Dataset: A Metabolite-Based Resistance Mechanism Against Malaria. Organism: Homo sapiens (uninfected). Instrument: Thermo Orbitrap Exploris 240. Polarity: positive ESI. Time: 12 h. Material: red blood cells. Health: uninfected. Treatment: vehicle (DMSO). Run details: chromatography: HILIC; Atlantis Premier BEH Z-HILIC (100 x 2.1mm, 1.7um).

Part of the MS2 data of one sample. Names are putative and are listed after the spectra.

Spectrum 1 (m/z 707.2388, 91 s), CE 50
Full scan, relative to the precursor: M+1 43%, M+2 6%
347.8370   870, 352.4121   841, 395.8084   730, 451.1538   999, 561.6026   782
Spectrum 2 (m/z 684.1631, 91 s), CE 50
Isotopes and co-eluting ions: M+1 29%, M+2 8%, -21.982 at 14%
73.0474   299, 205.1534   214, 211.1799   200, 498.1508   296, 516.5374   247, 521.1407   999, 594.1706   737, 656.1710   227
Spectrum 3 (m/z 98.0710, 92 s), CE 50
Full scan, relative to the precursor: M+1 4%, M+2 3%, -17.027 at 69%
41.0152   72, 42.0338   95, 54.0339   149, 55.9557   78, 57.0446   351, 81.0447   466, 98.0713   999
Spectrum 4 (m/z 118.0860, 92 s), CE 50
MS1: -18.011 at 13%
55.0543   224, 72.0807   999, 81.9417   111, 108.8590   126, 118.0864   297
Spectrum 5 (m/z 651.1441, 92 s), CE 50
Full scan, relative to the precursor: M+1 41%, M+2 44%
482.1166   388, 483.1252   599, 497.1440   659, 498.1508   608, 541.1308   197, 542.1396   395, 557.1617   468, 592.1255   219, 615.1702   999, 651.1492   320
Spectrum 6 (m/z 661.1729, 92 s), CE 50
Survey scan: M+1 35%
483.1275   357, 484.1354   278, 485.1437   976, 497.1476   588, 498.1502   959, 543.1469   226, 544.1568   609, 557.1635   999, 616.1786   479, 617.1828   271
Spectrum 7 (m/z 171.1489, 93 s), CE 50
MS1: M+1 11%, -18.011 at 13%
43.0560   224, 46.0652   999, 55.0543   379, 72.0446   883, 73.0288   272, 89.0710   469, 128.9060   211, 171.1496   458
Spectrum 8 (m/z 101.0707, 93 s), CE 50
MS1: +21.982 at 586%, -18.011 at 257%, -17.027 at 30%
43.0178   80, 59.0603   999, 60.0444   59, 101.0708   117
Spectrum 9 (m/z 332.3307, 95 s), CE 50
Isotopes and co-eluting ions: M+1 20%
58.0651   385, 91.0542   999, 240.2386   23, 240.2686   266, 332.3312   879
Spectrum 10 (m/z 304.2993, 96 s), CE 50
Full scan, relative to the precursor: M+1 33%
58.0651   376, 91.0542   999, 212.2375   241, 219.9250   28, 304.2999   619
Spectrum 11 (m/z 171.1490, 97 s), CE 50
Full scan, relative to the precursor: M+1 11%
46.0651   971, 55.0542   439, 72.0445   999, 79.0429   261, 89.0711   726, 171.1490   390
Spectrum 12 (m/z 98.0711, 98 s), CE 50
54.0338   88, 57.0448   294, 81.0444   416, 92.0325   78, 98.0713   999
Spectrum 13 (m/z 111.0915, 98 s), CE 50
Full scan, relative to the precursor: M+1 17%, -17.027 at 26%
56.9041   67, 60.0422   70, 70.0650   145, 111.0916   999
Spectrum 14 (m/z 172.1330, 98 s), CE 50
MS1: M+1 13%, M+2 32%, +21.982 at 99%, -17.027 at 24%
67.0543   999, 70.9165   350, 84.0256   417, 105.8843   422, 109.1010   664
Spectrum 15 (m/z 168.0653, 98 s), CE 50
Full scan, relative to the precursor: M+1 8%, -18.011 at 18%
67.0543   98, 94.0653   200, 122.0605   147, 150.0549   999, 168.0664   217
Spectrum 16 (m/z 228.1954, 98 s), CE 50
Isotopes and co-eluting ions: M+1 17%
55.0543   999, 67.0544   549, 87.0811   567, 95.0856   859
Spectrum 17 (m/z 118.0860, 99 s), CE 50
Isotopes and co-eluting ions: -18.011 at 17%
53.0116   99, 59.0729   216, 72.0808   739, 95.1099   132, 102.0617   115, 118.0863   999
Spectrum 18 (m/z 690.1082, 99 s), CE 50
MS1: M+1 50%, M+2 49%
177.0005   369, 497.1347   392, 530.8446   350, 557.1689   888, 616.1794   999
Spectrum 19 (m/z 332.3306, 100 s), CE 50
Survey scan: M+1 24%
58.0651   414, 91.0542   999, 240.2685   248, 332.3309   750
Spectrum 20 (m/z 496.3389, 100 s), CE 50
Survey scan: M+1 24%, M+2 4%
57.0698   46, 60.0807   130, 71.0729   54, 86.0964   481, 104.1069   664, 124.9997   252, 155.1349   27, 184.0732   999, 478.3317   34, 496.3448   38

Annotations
1 (707.2388): No annotation.
2 (684.1631): Ion C24H27FN9O14+; neutral C24H26FN9O14, RDBE 16; structure open.
Peak assignments: 594.1706 C22H25FN9O10+; 656.1710 C23H27FN9O13+
3 (98.0710): Ion formula C4H8N3+; adduct and structure open.
Peak assignments: 42.0338 C2H4N+; 54.0339 C3H4N+; 57.0446 C2H5N2+; 81.0447 C4H5N2+; 98.0713 C4H8N3+ (precursor)
4 (118.0860): Ion formula C5H12NO2+; adduct and structure open. Class: Carboxylic acids and derivatives.
Peak assignments: 55.0543 C4H7+; 72.0807 C4H10N+; 118.0864 C5H12NO2+ (precursor)
5 (651.1441): Unassigned.
6 (661.1729): No confident match or formula.
7 (171.1489): C9H19N2O+; most likely C9H18N2O as [M+H]+. No structure assigned. Class: Organic carbonic acids and derivatives.
Peak assignments: 46.0652 C2H8N+; 55.0543 C4H7+; 72.0446 C3H6NO+; 89.0710 C3H9N2O+; 171.1496 C9H19N2O+ (precursor)
Possible structures for C9H18N2O [M+H]+ (probability): 0.19 3-Cyclohexyl-1,1-dimethylurea, CN(C)C(=O)NC1CCCCC1; 0.81 none of these
8 (101.0707): C4H9N2O+; most likely C4H8N2O as [M+H]+. No structure assigned. (p = 0.99).
Peak assignments: 43.0178 C2H3O+; 59.0603 C2H7N2+; 60.0444 C2H6NO+; 101.0708 C4H9N2O+ (precursor)
9 (332.3307): Ion formula C23H42N+; adduct and structure open. Class: Benzene and substituted derivatives. (p = 1.00).
Peak assignments: 58.0651 C3H8N+; 91.0542 C7H7+; 240.2686 C16H34N+; 332.3312 C23H42N+ (precursor)
10 (304.2993): Benzododecinium, CCCCCCCCCCCC[N+](C)(C)Cc1ccccc1 or a close isomer (C21H38N, [M]+). Class: Benzene and substituted derivatives. (p = 0.97).
Peak assignments: 58.0651 C3H8N+; 91.0542 C7H7+; 212.2375 C14H30N+; 304.2999 C21H38N+ (precursor)
Possible structures for C21H38N [M]+ (probability): 0.97 Benzododecinium, CCCCCCCCCCCC[N+](C)(C)Cc1ccccc1; 0.03 none of these
11 (171.1490): Best structure, with high confidence: 3-Cyclohexyl-1,1-dimethylurea, CN(C)C(=O)NC1CCCCC1 (C9H18N2O, [M+H]+). Class: Organic carbonic acids and derivatives. (p = 0.91).
Peak assignments: 46.0651 C2H8N+; 55.0542 C4H7+; 72.0445 C3H6NO+; 89.0711 C3H9N2O+; 171.1490 C9H19N2O+ (precursor)
Possible structures for C9H18N2O [M+H]+ (probability): 0.91 3-Cyclohexyl-1,1-dimethylurea, CN(C)C(=O)NC1CCCCC1; 0.09 none of these
12 (98.0711): Ion formula C4H8N3+; adduct and structure open. (p = 1.00).
Peak assignments: 54.0338 C3H4N+; 57.0448 C2H5N2+; 81.0444 C4H5N2+; 98.0713 C4H8N3+ (precursor)
13 (111.0915): Ion formula C6H11N2+; adduct and structure open. (p = 0.99).
Peak assignments: 70.0650 C4H8N+; 111.0916 C6H11N2+ (precursor)
14 (172.1330): Ion formula C9H18NO2+; adduct and structure open.
Peak assignments: 67.0543 C5H7+; 109.1010 C8H13+
15 (168.0653): C8H10NO3+; most likely C8H9NO3 as [M+H]+. No structure assigned. Class: Pyridines and derivatives. (p = 1.00).
Peak assignments: 67.0543 C5H7+; 94.0653 C6H8N+; 122.0605 C7H8NO+; 150.0549 C8H8NO2+; 168.0664 C8H10NO3+ (precursor)
Possible structures for C8H9NO3 [M+H]+ (probability): 0.15 Pyridoxal, Cc1ncc(CO)c(C=O)c1O; 0.85 none of these
16 (228.1954): Ion formula C13H26NO2+; adduct and structure open.
Peak assignments: 55.0543 C4H7+; 67.0544 C5H7+; 87.0811 C5H11O+; 95.0856 C7H11+
17 (118.0860): Ion formula C5H12NO2+; adduct and structure open. Class: Carboxylic acids and derivatives.
Peak assignments: 72.0808 C4H10N+; 118.0863 C5H12NO2+ (precursor)
18 (690.1082): Unassigned.
19 (332.3306): Benzyl-dimethyl-tetradecylammonium, CCCCCCCCCCCCCC[N+](C)(C)Cc1ccccc1 or a close isomer (C23H42N, [M]+). Class: Benzene and substituted derivatives. (p = 0.97).
Peak assignments: 58.0651 C3H8N+; 91.0542 C7H7+; 240.2685 C16H34N+; 332.3309 C23H42N+ (precursor)
Possible structures for C23H42N [M]+ (probability): 0.97 Benzyl-dimethyl-tetradecylammonium, CCCCCCCCCCCCCC[N+](C)(C)Cc1ccccc1; 0.03 none of these
20 (496.3389): Level 3: LPC 16:0 | C24H50NO7P | [M+H]+.
Peak assignments: 57.0698 C4H9+; 60.0807 C3H10N+; 86.0964 C5H12N+; 104.1069 C5H14NO+; 124.9997 C2H6O4P+; 184.0732 C5H15NO4P+; 496.3448 C24H51NO7P+ (precursor)
